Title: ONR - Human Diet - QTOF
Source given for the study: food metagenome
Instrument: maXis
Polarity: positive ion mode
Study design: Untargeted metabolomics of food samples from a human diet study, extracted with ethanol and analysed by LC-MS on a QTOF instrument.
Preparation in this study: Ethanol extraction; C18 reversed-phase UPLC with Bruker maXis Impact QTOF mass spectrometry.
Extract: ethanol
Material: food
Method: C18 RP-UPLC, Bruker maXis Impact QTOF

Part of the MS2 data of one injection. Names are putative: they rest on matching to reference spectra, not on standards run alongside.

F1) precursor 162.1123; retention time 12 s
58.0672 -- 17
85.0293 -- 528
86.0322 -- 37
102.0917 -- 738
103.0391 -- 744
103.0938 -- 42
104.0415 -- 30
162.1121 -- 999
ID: The ion is C7H16NO3+. Confidence 1.00.
Fragment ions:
  162.1121 C7H16NO3+ (precursor)
  103.0391 C4H7O3+ loss of C3H9N
  102.0917 C5H12NO+ loss of C2H4O2
  85.0293 C4H5O2+ loss of C3H11NO

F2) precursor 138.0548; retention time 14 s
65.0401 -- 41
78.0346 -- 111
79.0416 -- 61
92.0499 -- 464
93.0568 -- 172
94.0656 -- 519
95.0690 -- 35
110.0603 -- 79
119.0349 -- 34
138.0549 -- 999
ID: The ion is C7H8NO2+. Likely class: Pyridines and derivatives. Confidence 1.00.
Fragment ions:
  138.0549 C7H8NO2+ (precursor)
  110.0603 C6H8NO+ loss of CO
  94.0656 C6H8N+ loss of CO2
  93.0568 C6H7N+•
  92.0499 C6H6N+ loss of CH2O2
  79.0416 C5H5N+•
  78.0346 C5H4N+ loss of C2H4O2

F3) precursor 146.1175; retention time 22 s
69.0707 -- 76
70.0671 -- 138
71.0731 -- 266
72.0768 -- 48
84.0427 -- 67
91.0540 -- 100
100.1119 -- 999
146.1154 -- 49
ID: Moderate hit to N-Methylisoleucine, CCC(C)C(NC)C(=O)O; C7H15NO2 as [M+H]+. The formula is firmer than the structure. Class: Organic acids and derivatives > Carboxylic acids and derivatives.
Fragment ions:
  100.1119 C6H14N+ loss of CH2O2
  69.0707 C5H9+ loss of C2H7NO2

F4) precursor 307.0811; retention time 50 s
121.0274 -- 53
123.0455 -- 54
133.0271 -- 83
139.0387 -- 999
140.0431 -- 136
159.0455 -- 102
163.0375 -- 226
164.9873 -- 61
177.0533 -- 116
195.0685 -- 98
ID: Level 2: Epigallocatechin | C15H14O7 | [M+H]+ | Oc1cc(O)c2c(c1)OC(c1cc(O)c(O)c(O)c1)C(O)C2. Belongs to Phenylpropanoids and polyketides > Flavonoids.
Fragment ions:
  139.0387 C7H7O3+

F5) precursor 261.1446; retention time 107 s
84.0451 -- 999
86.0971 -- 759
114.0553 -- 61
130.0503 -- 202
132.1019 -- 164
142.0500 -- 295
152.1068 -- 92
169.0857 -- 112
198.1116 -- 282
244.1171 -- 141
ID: C11H20N2O5, [M+H]+: gamma-Glutamylleucine or an isomer (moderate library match). C(N)(CCC(=O)NC(CC(C)C)C(=O)O)C(=O)O. Belongs to Organic acids and derivatives > Carboxylic acids and derivatives.
Fragment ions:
  152.1068 C9H14NO+
  142.0500 C6H8NO3+
  132.1019 C6H14NO2+
  130.0503 C5H8NO3+
  86.0971 C5H12N+
  84.0451 C4H6NO+

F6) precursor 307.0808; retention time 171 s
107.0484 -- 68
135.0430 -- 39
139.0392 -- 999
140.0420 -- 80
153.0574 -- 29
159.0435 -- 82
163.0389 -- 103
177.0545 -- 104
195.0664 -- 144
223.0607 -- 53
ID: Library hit: Epigallocatechin; C15H14O7; [M+H]+; Oc1cc(O)c2c(c1)OC(c1cc(O)c(O)c(O)c1)C(O)C2. Class: Phenylpropanoids and polyketides / Flavonoids.
Fragment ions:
  223.0607 C11H11O5+ loss of C4H4O2
  195.0664 C10H11O4+
  177.0545 C10H9O3+
  163.0389 C9H7O3+
  159.0435 C10H7O2+
  139.0392 C7H7O3+

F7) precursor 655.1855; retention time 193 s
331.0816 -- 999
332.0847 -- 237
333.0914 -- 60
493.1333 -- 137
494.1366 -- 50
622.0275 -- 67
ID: The ion is C29H35O17+. Confidence 0.99.
Fragment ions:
  493.1333 C23H25O12+
  333.0914 C24H13O2+
  331.0816 C17H15O7+

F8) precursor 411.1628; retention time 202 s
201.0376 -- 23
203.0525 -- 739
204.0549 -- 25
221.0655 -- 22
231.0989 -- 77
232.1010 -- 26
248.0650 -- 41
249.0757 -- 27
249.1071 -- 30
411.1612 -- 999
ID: C18H28NaO9+; most likely C18H28O9 as [M+Na]+. No structure assigned. Confidence 0.96.
Fragment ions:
  411.1612 C18H28NaO9+ (precursor)
  231.0989 C12H16NaO3+
  203.0525 C6H12NaO6+
Structure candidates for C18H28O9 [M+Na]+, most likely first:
  beta-Glucopyranosyl-11-hydroxyjasmonic acid, CC(C=CCC1C(=O)CCC1CC(=O)O)OC1OC(CO)C(O)C(O)C1O (0.10)
  CC=CC(CC1C(=O)CCC1CC(=O)O)OC1OC(CO)C(O)C(O)C1O (0.08)
  not listed (0.82)

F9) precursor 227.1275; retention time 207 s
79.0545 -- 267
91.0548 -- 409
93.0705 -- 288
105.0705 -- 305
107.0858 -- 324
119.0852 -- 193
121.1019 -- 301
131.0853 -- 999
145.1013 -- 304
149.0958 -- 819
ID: [M+H]+ of 12-hydroxyjasmonic acid (C12H18O4); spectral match. O=C(O)CC1CCC(=O)C1CC=CCCO. Class: Lipids and lipid-like molecules > Fatty Acyls.
Fragment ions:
  149.0958 C10H13O+ loss of C2H6O3
  145.1013 C11H13+ loss of CH6O4
  131.0853 C10H11+ loss of C2H8O4
  121.1019 C9H13+
  119.0852 C9H11+
  107.0858 C8H11+
  105.0705 C8H9+
  93.0705 C7H9+
  91.0548 C7H7+
  79.0545 C6H7+

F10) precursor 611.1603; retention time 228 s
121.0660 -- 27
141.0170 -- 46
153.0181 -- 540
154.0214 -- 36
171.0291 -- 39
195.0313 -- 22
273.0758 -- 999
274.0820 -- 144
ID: The ion is C27H31O16+. Likely class: Flavonoids. Confidence 0.99.
Fragment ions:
  273.0758 C15H13O5+
  153.0181 C7H5O4+

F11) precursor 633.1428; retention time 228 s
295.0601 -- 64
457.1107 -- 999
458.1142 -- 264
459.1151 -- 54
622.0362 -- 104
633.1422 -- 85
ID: The ion is C27H30NaO16+. Confidence 0.97.
Fragment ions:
  633.1422 C27H30NaO16+ (precursor)
  457.1107 C21H22NaO10+
  295.0601 C17H11O5+

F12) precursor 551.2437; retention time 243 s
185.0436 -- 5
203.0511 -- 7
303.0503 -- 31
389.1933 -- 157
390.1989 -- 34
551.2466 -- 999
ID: C26H40NaO11+; most likely C26H40O11 as [M+Na]+. No structure assigned. Confidence 0.97.
Fragment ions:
  551.2466 C26H40NaO11+ (precursor)
  389.1933 C20H30NaO6+
  303.0503 C15H11O7+
Structure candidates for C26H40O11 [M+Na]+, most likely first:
  CC1(C(=O)OC2OC(CO)C(O)C(O)C2O)CCCC2(C)C1CCC13CC(CC(O)C12)C(O)(CO)C3=O (0.11)
  not listed (0.89)

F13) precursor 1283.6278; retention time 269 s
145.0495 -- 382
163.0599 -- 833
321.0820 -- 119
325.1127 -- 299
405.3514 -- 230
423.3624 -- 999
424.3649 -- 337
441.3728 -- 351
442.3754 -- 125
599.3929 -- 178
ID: The ion is C60H99O29+. Likely class: Prenol lipids. Confidence 0.99.
Fragment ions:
  441.3728 C30H49O2+
  423.3624 C30H47O+
  405.3514 C30H45+
  325.1127 C12H21O10+
  321.0820 C12H17O10+
  163.0599 C6H11O5+
  145.0495 C6H9O4+

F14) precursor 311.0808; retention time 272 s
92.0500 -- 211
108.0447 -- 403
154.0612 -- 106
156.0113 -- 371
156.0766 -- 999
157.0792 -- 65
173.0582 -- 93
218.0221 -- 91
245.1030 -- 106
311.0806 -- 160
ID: The ion is C12H15N4O4S+. Likely class: Benzene and substituted derivatives. Confidence 1.00.
Fragment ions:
  311.0806 C12H15N4O4S+ (precursor)
  245.1030 C12H13N4O2+ loss of H2O2S
  156.0766 C6H10N3O2+
  156.0113 C6H6NO2S+
  154.0612 C6H8N3O2+
  108.0447 C6H6NO+
  92.0500 C6H6N+

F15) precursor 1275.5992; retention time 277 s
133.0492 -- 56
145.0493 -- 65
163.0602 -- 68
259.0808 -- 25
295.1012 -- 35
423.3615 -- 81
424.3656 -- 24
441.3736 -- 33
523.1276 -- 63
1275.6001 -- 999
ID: C59H96NaO28+; most likely C59H96O28 as [M+Na]+. No structure assigned. This ion alone may not settle the call. Confidence 0.91.
Fragment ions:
  1275.6001 C59H96NaO28+ (precursor)
  441.3736 C30H49O2+
  295.1012 C9H20NaO9+
  259.0808 C11H15O7+
  163.0602 C6H11O5+
  145.0493 C6H9O4+
  133.0492 C5H9O4+

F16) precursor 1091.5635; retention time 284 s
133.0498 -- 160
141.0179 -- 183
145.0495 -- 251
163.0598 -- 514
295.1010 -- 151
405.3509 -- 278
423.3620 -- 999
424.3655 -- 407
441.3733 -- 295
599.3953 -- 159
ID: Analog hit: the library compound | CC1(C)CCC2(COC3OC(CO)C(O)C(O)C3O)C(O)CC3(C)C(=CCC4C5(C)CCC(OC6OC(COC7OC(COC8OCC(O)C(O)C8O)C(O)C(O)C7O)C(O)C(O)C6O)C(C)(C)C5CCC43C)C2C1 | [M+H]+ | delta +13.9793 | +O -H2. Ion C53H87O23+, neutral C53H86O23. Treat the relationship as a lead only.
Fragment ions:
  441.3733 C30H49O2+
  423.3620 C30H47O+
  405.3509 C30H45+
  163.0598 C6H11O5+
  145.0495 C6H9O4+
  141.0179 C6H5O4+
  133.0498 C5H9O4+

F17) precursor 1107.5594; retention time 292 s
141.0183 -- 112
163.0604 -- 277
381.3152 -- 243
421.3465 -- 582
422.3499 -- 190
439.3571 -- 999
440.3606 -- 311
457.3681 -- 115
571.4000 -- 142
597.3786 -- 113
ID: Level 3: C53H86O24 | [M+H]+ | CC1(C)CC2C3=CCC4C5(C)CCC(OC6OC(C(=O)O)C(O)C(O)C6OC6OC(CO)C(O)C(O)C6O)C(C)(CO)C5CCC4(C)C3(C)CCC2(C)C(OC2OCC(O)C(OC3OC(CO)C(O)C(O)C3O)C2O)C1O or isomer. Class: Prenol lipids.
Fragment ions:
  457.3681 C30H49O3+
  439.3571 C30H47O2+
  421.3465 C30H45O+
  381.3152 C27H41O+
  163.0604 C6H11O5+
  141.0183 C6H5O4+

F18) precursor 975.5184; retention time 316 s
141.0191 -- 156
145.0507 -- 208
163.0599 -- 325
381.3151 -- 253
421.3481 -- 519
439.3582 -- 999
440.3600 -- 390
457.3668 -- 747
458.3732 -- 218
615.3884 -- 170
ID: C48H79O20+; most likely C48H78O20 as [M+H]+. No structure assigned. Confidence 0.92.
Fragment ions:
  615.3884 C36H55O8+
  457.3668 C30H49O3+
  439.3582 C30H47O2+
  421.3481 C30H45O+
  381.3151 C27H41O+
  163.0599 C6H11O5+
  145.0507 C6H9O4+
  141.0191 C6H5O4+

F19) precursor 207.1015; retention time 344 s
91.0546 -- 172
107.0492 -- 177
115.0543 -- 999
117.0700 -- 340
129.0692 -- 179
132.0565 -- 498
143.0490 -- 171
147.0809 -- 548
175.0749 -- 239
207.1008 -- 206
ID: The ion is C12H15O3+. Confidence 1.00.
Fragment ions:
  207.1008 C12H15O3+ (precursor)
  175.0749 C11H11O2+ loss of CH4O
  147.0809 C10H11O+ loss of C2H4O2
  143.0490 C10H7O+ loss of C2H8O2
  132.0565 C9H8O+•
  129.0692 C10H9+ loss of C2H6O3
  117.0700 C9H9+ loss of C3H6O3
  115.0543 C9H7+ loss of C3H8O3
  107.0492 C7H7O+
  91.0546 C7H7+
Structure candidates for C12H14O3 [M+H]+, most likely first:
  1,3-dimethoxy-5,6-dihydronaphthalen-2-ol, COc1cc2c(c(OC)c1O)C=CCC2 (0.07)
  4-[(1E)-buta-1,3-dienyl]-2,6-dimethoxyphenol, C=CC=Cc1cc(OC)c(O)c(OC)c1 (0.05)
  not listed (0.88)

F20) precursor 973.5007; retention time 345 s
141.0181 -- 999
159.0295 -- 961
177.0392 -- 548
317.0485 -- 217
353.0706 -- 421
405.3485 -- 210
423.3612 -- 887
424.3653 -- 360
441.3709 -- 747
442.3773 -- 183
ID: C48H77O20+; most likely C48H76O20 as [M+H]+. No structure assigned. Confidence 0.97.
Fragment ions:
  423.3612 C30H47O+
  353.0706 C12H17O12+
  177.0392 C6H9O6+
  159.0295 C6H7O5+
  141.0181 C6H5O4+

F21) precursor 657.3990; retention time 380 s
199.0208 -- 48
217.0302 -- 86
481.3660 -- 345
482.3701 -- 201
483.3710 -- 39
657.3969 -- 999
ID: C36H58NaO9+; most likely C36H58O9 as [M+Na]+. No structure assigned. Confidence 0.97.
Fragment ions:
  657.3969 C36H58NaO9+ (precursor)
  481.3660 C30H50NaO3+
  199.0208 C6H8NaO6+

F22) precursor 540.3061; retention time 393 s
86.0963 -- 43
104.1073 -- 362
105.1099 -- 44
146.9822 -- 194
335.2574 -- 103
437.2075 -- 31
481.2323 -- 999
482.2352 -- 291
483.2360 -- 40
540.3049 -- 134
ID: The ion is C26H48NNaO7P+. Likely class: Glycerophospholipids. Confidence 0.99.
Fragment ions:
  540.3049 C26H48NNaO7P+ (precursor)
  481.2323 C23H39NaO7P+ loss of C3H9N
  146.9822 C2H5NaO4P+
  104.1073 C5H14NO+
  86.0963 C5H12N+

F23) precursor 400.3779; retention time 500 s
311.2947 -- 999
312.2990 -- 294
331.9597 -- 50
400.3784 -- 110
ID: The ion is C24H50NO3+. Confidence 0.92.
Fragment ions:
  400.3784 C24H50NO3+ (precursor)
  311.2947 C20H39O2+ loss of C4H11NO

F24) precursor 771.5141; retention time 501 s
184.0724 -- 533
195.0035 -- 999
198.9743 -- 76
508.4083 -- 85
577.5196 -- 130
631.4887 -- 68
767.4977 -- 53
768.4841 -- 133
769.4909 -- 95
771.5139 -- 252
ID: Unassigned.

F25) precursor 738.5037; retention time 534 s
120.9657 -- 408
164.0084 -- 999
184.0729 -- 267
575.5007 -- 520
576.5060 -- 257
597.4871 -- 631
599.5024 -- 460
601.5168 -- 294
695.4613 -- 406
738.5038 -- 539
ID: The ion is C39H74NNaO8P+. Likely class: Glycerophospholipids. Confidence 0.98.
Fragment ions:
  738.5038 C39H74NNaO8P+ (precursor)
  695.4613 C37H69NaO8P+ loss of C2H5N
  601.5168 C37H70NaO4+
  599.5024 C37H68NaO4+
  575.5007 C35H68NaO4+
  164.0084 C2H8NNaO4P+

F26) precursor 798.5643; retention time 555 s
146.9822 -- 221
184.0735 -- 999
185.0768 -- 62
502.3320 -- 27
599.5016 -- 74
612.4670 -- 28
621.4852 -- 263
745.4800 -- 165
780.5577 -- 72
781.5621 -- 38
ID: Lipid PC 36:4;O (C44H80NO9P, [M+H]+); chains and positions are not fixed. Confidence 0.93.
Fragment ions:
  780.5577 C44H79NO8P+ loss of H2O
  621.4852 C34H70O7P+
  184.0735 C5H15NO4P+

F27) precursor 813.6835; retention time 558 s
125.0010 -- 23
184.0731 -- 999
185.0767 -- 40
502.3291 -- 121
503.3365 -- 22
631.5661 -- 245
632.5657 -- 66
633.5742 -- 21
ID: Level 3: SM 42:2;O2 | C47H93N2O6P | [M+H]+. Sum composition; the individual chains are not resolved.
Fragment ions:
  502.3291 C26H49NO6P+
  184.0731 C5H15NO4P+

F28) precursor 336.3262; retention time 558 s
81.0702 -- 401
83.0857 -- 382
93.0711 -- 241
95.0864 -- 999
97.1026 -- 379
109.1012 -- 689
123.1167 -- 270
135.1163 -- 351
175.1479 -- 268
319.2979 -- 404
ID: C22H42NO+; most likely C22H41NO as [M+H]+. No structure assigned. Confidence 0.93.
Fragment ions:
  175.1479 C13H19+
  135.1163 C10H15+
  123.1167 C9H15+
  109.1012 C8H13+
  95.0864 C7H11+
  83.0857 C6H11+
  81.0702 C6H9+

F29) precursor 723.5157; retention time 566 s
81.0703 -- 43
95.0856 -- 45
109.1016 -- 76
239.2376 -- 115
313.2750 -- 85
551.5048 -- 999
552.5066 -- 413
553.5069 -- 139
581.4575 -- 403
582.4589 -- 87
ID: C38H76O10P+; most likely C38H75O10P as [M+H]+. No structure assigned. Likely class: Glycerophospholipids. Confidence 0.94.
Fragment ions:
  581.4575 C31H66O7P+
  551.5048 C35H67O4+
  313.2750 C19H37O3+
  239.2376 C16H31O+
  109.1016 C8H13+
  95.0856 C7H11+
  81.0703 C6H9+

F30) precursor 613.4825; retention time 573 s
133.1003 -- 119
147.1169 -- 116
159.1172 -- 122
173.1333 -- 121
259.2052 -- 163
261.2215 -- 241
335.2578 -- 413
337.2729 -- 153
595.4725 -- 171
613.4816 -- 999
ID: The ion is C39H65O5+. Likely class: Glycerolipids. Confidence 1.00.
Fragment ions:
  613.4816 C39H65O5+ (precursor)
  595.4725 C39H63O4+ loss of H2O
  337.2729 C21H37O3+
  335.2578 C21H35O3+
  261.2215 C18H29O+
  259.2052 C18H27O+
  173.1333 C13H17+
  159.1172 C12H15+
  147.1169 C11H15+

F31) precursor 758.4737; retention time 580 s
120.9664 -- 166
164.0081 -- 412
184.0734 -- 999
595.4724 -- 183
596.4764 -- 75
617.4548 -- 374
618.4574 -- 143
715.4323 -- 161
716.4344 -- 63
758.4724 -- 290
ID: The ion is C41H70NNaO8P+. Likely class: Glycerophospholipids. Confidence 0.92.
Fragment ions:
  758.4724 C41H70NNaO8P+ (precursor)
  715.4323 C39H65NaO8P+ loss of C2H5N
  617.4548 C39H62NaO4+
  164.0081 C2H8NNaO4P+

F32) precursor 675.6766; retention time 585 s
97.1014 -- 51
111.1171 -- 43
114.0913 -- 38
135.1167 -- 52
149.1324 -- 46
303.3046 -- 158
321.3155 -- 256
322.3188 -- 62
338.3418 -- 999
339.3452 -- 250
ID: The ion is C44H87N2O2+. Likely class: Fatty Acyls. Confidence 1.00.
Fragment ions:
  338.3418 C22H44NO+
  321.3155 C22H41O+
  303.3046 C22H39+
  149.1324 C11H17+
  135.1167 C10H15+
  111.1171 C8H15+
  97.1014 C7H13+

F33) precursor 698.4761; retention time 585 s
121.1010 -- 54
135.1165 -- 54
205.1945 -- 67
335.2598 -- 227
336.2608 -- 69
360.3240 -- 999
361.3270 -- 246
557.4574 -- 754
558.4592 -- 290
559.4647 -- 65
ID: Lipid: PE 33:4 (C38H68NO8P, [M+H]+).
Fragment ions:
  557.4574 C36H61O4+
  335.2598 C21H35O3+
  205.1945 C15H25+
  135.1165 C10H15+
  121.1010 C9H13+

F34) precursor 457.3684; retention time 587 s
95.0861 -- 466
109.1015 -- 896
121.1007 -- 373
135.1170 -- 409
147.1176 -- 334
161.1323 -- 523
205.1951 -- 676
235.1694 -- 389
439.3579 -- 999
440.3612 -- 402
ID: C30H49O3+; most likely C30H48O3 as [M+H]+. No structure assigned. Confidence 0.82.
Fragment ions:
  439.3579 C30H47O2+ loss of H2O
  235.1694 C15H23O2+
  205.1951 C15H25+
  161.1323 C12H17+
  147.1176 C11H15+
  135.1170 C10H15+
  121.1007 C9H13+
  109.1015 C8H13+
  95.0861 C7H11+
Structure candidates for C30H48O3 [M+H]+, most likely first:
  Ganoderique acid Z, CC(=CCCC(C)C1CCC2(C)C3=C(CCC12C)C1(C)CCC(O)C(C)(C)C1CC3)C(=O)O (0.27)
  Alpha-Boswellic acid, CC1(C)CCC2(C)CCC3(C)C(=CCC4C5(C)CCC(O)C(C)(C(=O)O)C5CCC43C)C2C1 (0.09)
  Bryonolic acid, CC1(C(=O)O)CCC2(C)CCC3(C)C4=C(CCC3(C)C2C1)C1(C)CCC(O)C(C)(C)C1CC4 (0.04)
  not listed (0.60)

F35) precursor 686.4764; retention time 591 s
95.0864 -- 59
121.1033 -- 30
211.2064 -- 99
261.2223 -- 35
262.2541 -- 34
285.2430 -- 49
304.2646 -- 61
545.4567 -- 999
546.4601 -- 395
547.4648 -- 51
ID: [M+H]+ of PE 32:3, C37H68NO8P (rule-based lipid annotation).
Fragment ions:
  545.4567 C35H61O4+
  304.2646 C20H34NO+
  285.2430 C17H33O3+
  211.2064 C14H27O+
  95.0864 C7H11+

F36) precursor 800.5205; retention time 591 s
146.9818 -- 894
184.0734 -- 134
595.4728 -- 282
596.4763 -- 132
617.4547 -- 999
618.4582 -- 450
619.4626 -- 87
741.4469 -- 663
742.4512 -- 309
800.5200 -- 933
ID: The ion is C44H76NNaO8P+. Likely class: Glycerophospholipids. Confidence 0.97.
Fragment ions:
  800.5200 C44H76NNaO8P+ (precursor)
  741.4469 C41H67NaO8P+ loss of C3H9N
  146.9818 C2H5NaO4P+

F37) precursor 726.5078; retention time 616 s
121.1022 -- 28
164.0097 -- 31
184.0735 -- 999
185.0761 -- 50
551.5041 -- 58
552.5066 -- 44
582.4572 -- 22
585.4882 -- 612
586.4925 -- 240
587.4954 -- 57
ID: The ion is C40H73NO8P+. Likely class: Glycerophospholipids. Confidence 0.99.
Fragment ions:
  585.4882 C38H65O4+
  551.5041 C35H67O4+
  184.0735 C5H15NO4P+

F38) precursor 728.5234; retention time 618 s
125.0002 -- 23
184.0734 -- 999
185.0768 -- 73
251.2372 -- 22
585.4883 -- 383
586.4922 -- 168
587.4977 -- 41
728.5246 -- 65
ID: Level 3: PC 32:3 | C40H74NO8P | [M+H]+.
Fragment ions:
  728.5246 C40H75NO8P+ (precursor)
  585.4883 C38H65O4+
  184.0734 C5H15NO4P+
